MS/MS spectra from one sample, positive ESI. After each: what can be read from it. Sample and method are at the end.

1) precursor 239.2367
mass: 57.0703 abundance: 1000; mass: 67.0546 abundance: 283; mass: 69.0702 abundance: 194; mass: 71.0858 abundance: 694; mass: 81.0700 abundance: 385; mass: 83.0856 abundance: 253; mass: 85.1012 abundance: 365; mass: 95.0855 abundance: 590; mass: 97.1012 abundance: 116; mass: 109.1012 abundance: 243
Composition C16H31O+; not identified further. Class: Fatty Acyls. Confidence 1.00. tR 8.2 min.
Fragment ions: m/z 109.1012 C8H13+ | m/z 97.1012 C7H13+ | m/z 95.0855 C7H11+ | m/z 85.1012 C6H13+ | m/z 83.0856 C6H11+ | m/z 81.0700 C6H9+ | m/z 71.0858 C5H11+ | m/z 69.0702 C5H9+ | m/z 67.0546 C5H7+ | m/z 57.0703 C4H9+

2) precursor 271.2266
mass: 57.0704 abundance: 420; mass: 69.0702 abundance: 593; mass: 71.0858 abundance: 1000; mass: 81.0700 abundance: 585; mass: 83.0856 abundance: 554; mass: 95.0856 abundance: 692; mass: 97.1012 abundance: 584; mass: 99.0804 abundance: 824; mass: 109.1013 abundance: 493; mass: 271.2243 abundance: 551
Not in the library, but it fragments like FA 18:2;O offset by -26.0157 = -C2H2. So [M+H]+ of C16H30O3. Most simply C2H2 fewer, position undetermined. The link is tentative. tR 8.2 min.
Fragment ions: m/z 271.2243 precursor | m/z 109.1013 C8H13+ | m/z 99.0804 C6H11O+ | m/z 97.1012 C7H13+ | m/z 95.0856 C7H11+ | m/z 83.0856 C6H11+ | m/z 81.0700 C6H9+ | m/z 71.0858 C5H11+ | m/z 69.0702 C5H9+ | m/z 57.0704 C4H9+

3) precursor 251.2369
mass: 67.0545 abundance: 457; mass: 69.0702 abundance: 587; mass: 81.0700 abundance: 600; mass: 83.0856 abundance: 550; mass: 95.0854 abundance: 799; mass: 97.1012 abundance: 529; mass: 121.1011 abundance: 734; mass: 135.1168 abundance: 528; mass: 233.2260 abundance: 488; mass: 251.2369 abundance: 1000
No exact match. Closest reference: FA 18:1 ([M+H-H2O]+ 265.2526), shifted by -14.0157 (-CH2). Ion formula C17H31O+. tR 8.1 min.
Fragment ions: m/z 251.2369 precursor | m/z 233.2260 C17H29+ (loss of H2O) | m/z 135.1168 C10H15+ | m/z 121.1011 C9H13+ | m/z 97.1012 C7H13+ | m/z 95.0854 C7H11+ | m/z 83.0856 C6H11+ | m/z 81.0700 C6H9+ | m/z 69.0702 C5H9+ | m/z 67.0545 C5H7+

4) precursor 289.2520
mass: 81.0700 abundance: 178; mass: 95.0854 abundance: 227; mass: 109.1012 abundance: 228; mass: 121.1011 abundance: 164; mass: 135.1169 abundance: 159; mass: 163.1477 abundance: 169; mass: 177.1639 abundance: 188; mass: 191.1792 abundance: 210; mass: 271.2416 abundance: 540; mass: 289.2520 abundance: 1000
Composition C20H33O+; not identified further. Class: Prenol lipids. Confidence 1.00. tR 8.2 min.
Fragment ions: m/z 289.2520 precursor | m/z 271.2416 C20H31+ (loss of H2O) | m/z 191.1792 C14H23+ (loss of C6H10O) | m/z 177.1639 C13H21+ | m/z 163.1477 C12H19+ | m/z 135.1169 C10H15+ | m/z 121.1011 C9H13+ | m/z 109.1012 C8H13+ | m/z 95.0854 C7H11+ | m/z 81.0700 C6H9+

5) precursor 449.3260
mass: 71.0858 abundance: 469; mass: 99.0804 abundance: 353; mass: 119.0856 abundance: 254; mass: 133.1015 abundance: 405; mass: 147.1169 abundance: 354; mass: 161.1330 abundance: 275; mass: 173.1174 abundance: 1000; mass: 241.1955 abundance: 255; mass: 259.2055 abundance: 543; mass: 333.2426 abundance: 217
Composition C27H45O5+; not identified further. Class: Glycerolipids. Confidence 0.99. tR 8.1 min.
Fragment ions: m/z 333.2426 C21H33O3+ | m/z 259.2055 C18H27O+ | m/z 241.1955 C18H25+ | m/z 173.1174 C9H17O3+ | m/z 161.1330 C12H17+ | m/z 147.1169 C11H15+ | m/z 133.1015 C10H13+ | m/z 119.0856 C9H11+ | m/z 99.0804 C6H11O+ | m/z 71.0858 C5H11+

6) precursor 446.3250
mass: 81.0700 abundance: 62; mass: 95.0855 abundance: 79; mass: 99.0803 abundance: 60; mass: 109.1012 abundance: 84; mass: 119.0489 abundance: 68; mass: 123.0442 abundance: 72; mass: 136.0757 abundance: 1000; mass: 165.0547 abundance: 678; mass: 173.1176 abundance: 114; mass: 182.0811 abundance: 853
Composition C27H44NO4+; not identified further. Class: Carboxylic acids and derivatives. Confidence 1.00. tR 8.2 min.
Fragment ions: m/z 182.0811 C9H12NO3+ | m/z 173.1176 C9H17O3+ | m/z 165.0547 C9H9O3+ | m/z 136.0757 C8H10NO+ | m/z 123.0442 C7H7O2+ | m/z 119.0489 C8H7O+ | m/z 109.1012 C8H13+ | m/z 99.0803 C6H11O+ | m/z 95.0855 C7H11+ | m/z 81.0700 C6H9+

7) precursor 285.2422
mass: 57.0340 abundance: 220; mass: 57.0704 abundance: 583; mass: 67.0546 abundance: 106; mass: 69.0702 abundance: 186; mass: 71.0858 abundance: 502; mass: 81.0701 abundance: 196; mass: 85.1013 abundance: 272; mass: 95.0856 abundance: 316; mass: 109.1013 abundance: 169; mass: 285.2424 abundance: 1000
C17H34O4, seen as [M+H-H2O]+: MG 14:0. The spectrum gives chain length, not branching or attachment site. (monoacylglycerol). tR 8.1 min.
Fragment ions: m/z 285.2424 precursor | m/z 109.1013 C8H13+ | m/z 95.0856 C7H11+ | m/z 85.1013 C6H13+ | m/z 81.0701 C6H9+ | m/z 71.0858 C5H11+ | m/z 69.0702 C5H9+ | m/z 67.0546 C5H7+ | m/z 57.0704 C4H9+ | m/z 57.0340 C3H5O+

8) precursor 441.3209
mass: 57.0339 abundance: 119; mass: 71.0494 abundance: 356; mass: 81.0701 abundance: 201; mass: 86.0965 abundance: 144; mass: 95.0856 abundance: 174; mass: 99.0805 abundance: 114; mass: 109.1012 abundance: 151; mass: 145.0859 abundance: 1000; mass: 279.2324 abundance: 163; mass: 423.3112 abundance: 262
Formula C25H44O6 ([M+H]+), rings plus double bonds: 4. No structure assigned. tR 8.2 min.
Fragment ions: m/z 423.3112 C25H43O5+ (loss of H2O) | m/z 279.2324 C18H31O2+ | m/z 145.0859 C7H13O3+ | m/z 109.1012 C8H13+ | m/z 99.0805 C6H11O+ | m/z 95.0856 C7H11+ | m/z 81.0701 C6H9+ | m/z 71.0494 C4H7O+ | m/z 57.0339 C3H5O+

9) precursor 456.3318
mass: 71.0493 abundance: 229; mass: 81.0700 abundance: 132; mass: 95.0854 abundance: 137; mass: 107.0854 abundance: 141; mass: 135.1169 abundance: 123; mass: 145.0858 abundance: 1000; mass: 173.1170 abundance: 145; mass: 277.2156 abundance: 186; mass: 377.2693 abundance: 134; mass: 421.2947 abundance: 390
Composition C25H46NO6+; not identified further. This ion alone may not settle the call. Confidence 0.92. tR 8.0 min.
Fragment ions: m/z 421.2947 C25H41O5+ (loss of H2O + NH3) | m/z 377.2693 C23H37O4+ (loss of C2H9NO2) | m/z 277.2156 C18H29O2+ | m/z 173.1170 C9H17O3+ | m/z 145.0858 C7H13O3+ | m/z 135.1169 C10H15+ | m/z 107.0854 C8H11+ | m/z 95.0854 C7H11+ | m/z 81.0700 C6H9+ | m/z 71.0493 C4H7O+

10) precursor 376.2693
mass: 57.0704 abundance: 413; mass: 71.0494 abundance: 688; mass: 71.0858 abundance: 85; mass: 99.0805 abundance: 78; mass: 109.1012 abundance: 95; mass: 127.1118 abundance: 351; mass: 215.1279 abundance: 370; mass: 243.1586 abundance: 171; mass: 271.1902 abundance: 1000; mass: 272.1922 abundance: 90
Tentative composition C19H38NO6+. tR 8.3 min.
Fragment ions: m/z 271.1902 C15H27O4+ | m/z 243.1586 C13H23O4+ | m/z 215.1279 C11H19O4+ | m/z 127.1118 C8H15O+ | m/z 109.1012 C8H13+ | m/z 99.0805 C6H11O+ | m/z 71.0858 C5H11+ | m/z 71.0494 C4H7O+ | m/z 57.0704 C4H9+

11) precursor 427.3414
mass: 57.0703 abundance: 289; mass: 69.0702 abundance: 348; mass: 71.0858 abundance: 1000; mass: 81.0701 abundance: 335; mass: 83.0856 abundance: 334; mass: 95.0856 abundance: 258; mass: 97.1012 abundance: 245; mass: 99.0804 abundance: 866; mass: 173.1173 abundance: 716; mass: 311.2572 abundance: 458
Tentative composition C25H47O5+. tR 8.3 min.
Fragment ions: m/z 311.2572 C19H35O3+ | m/z 173.1173 C9H17O3+ | m/z 99.0804 C6H11O+ | m/z 97.1012 C7H13+ | m/z 95.0856 C7H11+ | m/z 83.0856 C6H11+ | m/z 81.0701 C6H9+ | m/z 71.0858 C5H11+ | m/z 69.0702 C5H9+ | m/z 57.0703 C4H9+

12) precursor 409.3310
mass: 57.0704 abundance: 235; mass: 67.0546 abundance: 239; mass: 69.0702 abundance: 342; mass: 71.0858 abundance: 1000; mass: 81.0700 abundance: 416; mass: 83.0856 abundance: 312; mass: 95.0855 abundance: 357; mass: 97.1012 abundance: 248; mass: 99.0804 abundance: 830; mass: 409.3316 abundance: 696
Composition C25H45O4+; not identified further. Class: Glycerolipids. Confidence 0.98. tR 8.3 min.
Fragment ions: m/z 409.3316 precursor | m/z 99.0804 C6H11O+ | m/z 97.1012 C7H13+ | m/z 95.0855 C7H11+ | m/z 83.0856 C6H11+ | m/z 81.0700 C6H9+ | m/z 71.0858 C5H11+ | m/z 69.0702 C5H9+ | m/z 67.0546 C5H7+ | m/z 57.0704 C4H9+

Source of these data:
Source given for the study: food fermentation metagenome
Acquired on: Q Exactive
Preparation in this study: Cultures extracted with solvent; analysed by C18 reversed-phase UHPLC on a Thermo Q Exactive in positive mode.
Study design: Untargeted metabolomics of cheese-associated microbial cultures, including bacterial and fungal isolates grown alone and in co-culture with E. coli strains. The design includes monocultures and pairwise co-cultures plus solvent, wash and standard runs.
Method: C18 RP-UHPLC positive, Q Exactive
Title: cheese cultures - Jan 2018
Tags: cheese, bacteria, fungi, untargeted
